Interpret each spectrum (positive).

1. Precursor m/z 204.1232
204.1231: 506 [C9H18NO4+ precursor] | 145.0496: 173 [C6H9O4+ (C3H9N lost)] | 144.1019: 35 | 85.0286: 1000 [C4H5O2+]
Interpretation: The ion is C9H18NO4+. Estimated probability 1.00. Elutes at 0.9 min.

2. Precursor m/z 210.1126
210.1127: 1000 [C11H16NO3+ precursor] | 192.1012: 44 [C11H14NO2+ (H2O lost)] | 179.0946: 10 | 178.0861: 129 [C10H12NO2+ (CH4O lost)] | 166.0865: 9 [C9H12NO2+ (C2H4O lost)] | 151.0993: 69 [C9H13NO+•] | 151.0389: 61 [C8H7O3+ (C3H9N lost)] | 148.0184: 38 | 147.0292: 8 | 136.0757: 189 [C8H10NO+ (C3H6O2 lost)] | 130.0080: 29 | 129.0184: 9 | 120.0235: 13 | 97.0079: 10
Interpretation: The ion is C11H16NO3+. Estimated probability 1.00. Elutes at 1.1 min.

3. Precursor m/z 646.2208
628.2108: 356 [C25H34N5O14+ (H2O lost)] | 600.2158: 229 [C24H34N5O13+ (CH2O2 lost)] | 582.2028: 224 [C24H32N5O12+ (CH2O2 + H2O lost)] | 342.1305: 337 [C14H20N3O7+] | 259.0923: 560 [C10H15N2O6+] | 241.0819: 881 [C10H13N2O5+] | 213.0869: 443 [C9H13N2O4+] | 196.0604: 488 [C9H10NO4+] | 195.0766: 222 [C9H11N2O3+] | 168.0655: 865 [C8H10NO3+] | 147.0764: 408 [C5H11N2O3+] | 130.0499: 1000 [C5H8NO3+] | 102.0549: 381 [C4H8NO2+] | 84.0446: 429 [C4H6NO+]
Interpretation: C25H36N5O15+; most likely C25H35N5O15 as [M+H]+. No structure assigned. Class: Carboxylic acids and derivatives. Estimated probability 0.95. Elutes at 1.0 min.

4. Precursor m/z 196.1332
196.1332: 1000 [C11H18NO2+ precursor] | 190.9531: 34 | 172.9424: 25 | 164.0707: 22 | 154.0862: 15 [C8H12NO2+ (C3H6 lost)] | 152.1072: 20 [C9H14NO+ (C2H4O lost)] | 151.0992: 19 [C9H13NO+•] | 150.1278: 12 [C10H16N+ (CH2O2 lost)] | 150.0067: 14 | 137.0835: 66 [C8H11NO+•] | 136.0757: 132 [C8H10NO+ (C3H8O lost)] | 122.0964: 100 [C8H12N+ (C3H6O2 lost)] | 121.0886: 18 [C8H11N+•] | 120.0808: 73 [C8H10N+ (C3H8O2 lost)]
Interpretation: The ion is C11H18NO2+. Estimated probability 0.97. Elutes at 0.9 min.

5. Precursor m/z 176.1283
176.1283: 1000 [C8H18NO3+ precursor] | 144.1019: 8 | 144.0653: 8 | 130.0864: 28 [C6H12NO2+ (C2H6O lost)] | 125.0022: 9 | 117.0547: 241 [C5H9O3+ (C3H9N lost)] | 100.1122: 10 [C6H14N+ (C2H4O3 lost)] | 98.0601: 26 [C5H8NO+ (C3H10O2 lost)] | 85.0286: 209 [C4H5O2+ (C4H13NO lost)] | 75.0443: 12 [C3H7O2+]
Interpretation: The ion is C8H18NO3+. Estimated probability 1.00. Elutes at 0.9 min.

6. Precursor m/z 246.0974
246.0973: 1000 [C10H16NO6+ precursor] | 228.0863: 37 [C10H14NO5+ (H2O lost)] | 210.0762: 69 [C10H12NO4+ (2 H2O lost)] | 200.0918: 295 [C9H14NO4+ (CH2O2 lost)] | 199.9887: 79 | 198.0765: 46 [C9H12NO4+ (CH4O2 lost)] | 188.0376: 133 | 182.0813: 66 [C9H12NO3+ (CH2O2 + H2O lost)] | 181.9780: 57 | 154.0860: 53 [C8H12NO2+ (C2H4O4 lost)] | 152.0707: 163 [C8H10NO2+ (C2H6O4 lost)] | 146.0811: 48 [C6H12NO3+] | 136.0759: 37 [C8H10NO+] | 122.0602: 39 [C7H8NO+]
Interpretation: C10H16NO6+; most likely C10H15NO6 as [M+H]+. No structure assigned. Class: Carboxylic acids and derivatives. Estimated probability 0.94. Elutes at 0.9 min.
Ranked candidates for C10H15NO6 [M+H]+: Mycosporine glycine, COC1=C(NCC(=O)O)CC(O)(CO)CC1=O 0.20; not listed 0.80

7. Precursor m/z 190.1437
190.1438: 599 [C9H20NO3+ precursor] | 130.1226: 41 [C7H16NO+ (C2H4O2 lost)] | 118.0863: 1000 [C5H12NO2+ (C4H8O lost)] | 101.0598: 50 [C5H9O2+ (C4H11NO lost)] | 90.0914: 317 [C4H12NO+]
Interpretation: The ion is C9H20NO3+. Estimated probability 1.00. Elutes at 1.0 min.

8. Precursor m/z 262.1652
262.1654: 1000 [C12H24NO5+ precursor] | 185.0813: 44 [C9H13O4+ (C3H11NO lost)] | 164.9206: 41 | 145.0496: 233 [C6H9O4+] | 144.1017: 39 [C7H14NO2+] | 85.0286: 851 [C4H5O2+]
Interpretation: Lipid: CAR 5:0;O (C12H23NO5, [M+H]+). Elutes at 1.1 min.

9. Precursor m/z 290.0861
290.0863: 1000 [C10H13N5NaO4+ precursor] | 270.0766: 27 | 270.0391: 15 | 245.0188: 99 | 244.0164: 25 | 174.0388: 250 [C5H5N5NaO+] | 158.0439: 102 [C5H5N5Na+] | 142.9393: 19 | 141.9677: 17 | 118.0860: 23
Interpretation: C10H13N5NaO4+; most likely C10H13N5O4 as [M+Na]+. No structure assigned. Estimated probability 0.91. Elutes at 0.9 min.
Ranked candidates for C10H13N5O4 [M+Na]+: 2'-Deoxyguanosine, N=c1nc(O)c2ncn(C3CC(O)C(CO)O3)c2[nH]1 0.49; Nc1nc(=O)c2ncn(C3OC(CO)CC3O)c2[nH]1 0.08; not listed 0.43

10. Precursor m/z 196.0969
196.0968: 1000 [C10H14NO3+ precursor] | 165.0785: 9 | 164.0707: 42 [C9H10NO2+ (CH4O lost)] | 152.1070: 45 [C9H14NO+ (CO2 lost)] | 151.0993: 40 [C9H13NO+•] | 150.0915: 10 [C9H12NO+ (CH2O2 lost)] | 137.0835: 136 [C8H11NO+•] | 136.0757: 230 [C8H10NO+ (C2H4O2 lost)] | 122.0964: 185 [C8H12N+ (C2H2O3 lost)] | 121.0886: 34 [C8H11N+•] | 120.0808: 143 [C8H10N+ (C2H4O3 lost)]
Interpretation: The ion is C10H14NO3+. Estimated probability 0.97. Elutes at 0.9 min.

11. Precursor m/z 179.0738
179.0723: 102 [C7H15O3S+ precursor] | 133.0164: 66 | 117.0547: 1000 [C5H9O3+ (C2H6S lost)] | 99.0442: 135 [C5H7O2+ (C2H8OS lost)] | 89.0235: 40 | 75.0444: 60 [C3H7O2+]
Interpretation: [M]+ of C7H15O3S: (4-carboxy-3-hydroxybutyl)-dimethylsulfanium, C[S+](C)CCC(O)CC(=O)O, or an isomer much like it. Estimated probability 0.96. Elutes at 0.9 min.

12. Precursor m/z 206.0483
206.0484: 1000 [C7H12NO4S+ precursor] | 188.0378: 134 [C7H10NO3S+ (H2O lost)] | 170.0271: 439 [C7H8NO2S+ (2 H2O lost)] | 164.9205: 87 | 156.0114: 881 [C6H6NO2S+ (CH6O2 lost)] | 147.0472: 51 [C6H11O2S+ (CHNO2 lost)] | 140.0707: 488 [C7H10NO2+ (H2O2S lost)] | 140.0164: 444 [C6H6NOS+ (CH6O3 lost)] | 139.0628: 362 [C7H9NO2+•] | 128.0166: 51 [C5H6NOS+ (C2H6O3 lost)] | 112.0216: 726 [C5H6NS+ (C2H6O4 lost)] | 108.0444: 366 [C6H6NO+ (CH6O3S lost)] | 98.0601: 62 [C5H8NO+] | 81.0575: 58
Interpretation: Best ion formula, uncertain: C7H12NO4S+. Estimated probability 0.62. Elutes at 1.1 min.

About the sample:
Organism listed for the study: Coral
Acquired on: Q Exactive
Material: whole coral
Dataset: Coral Organelles
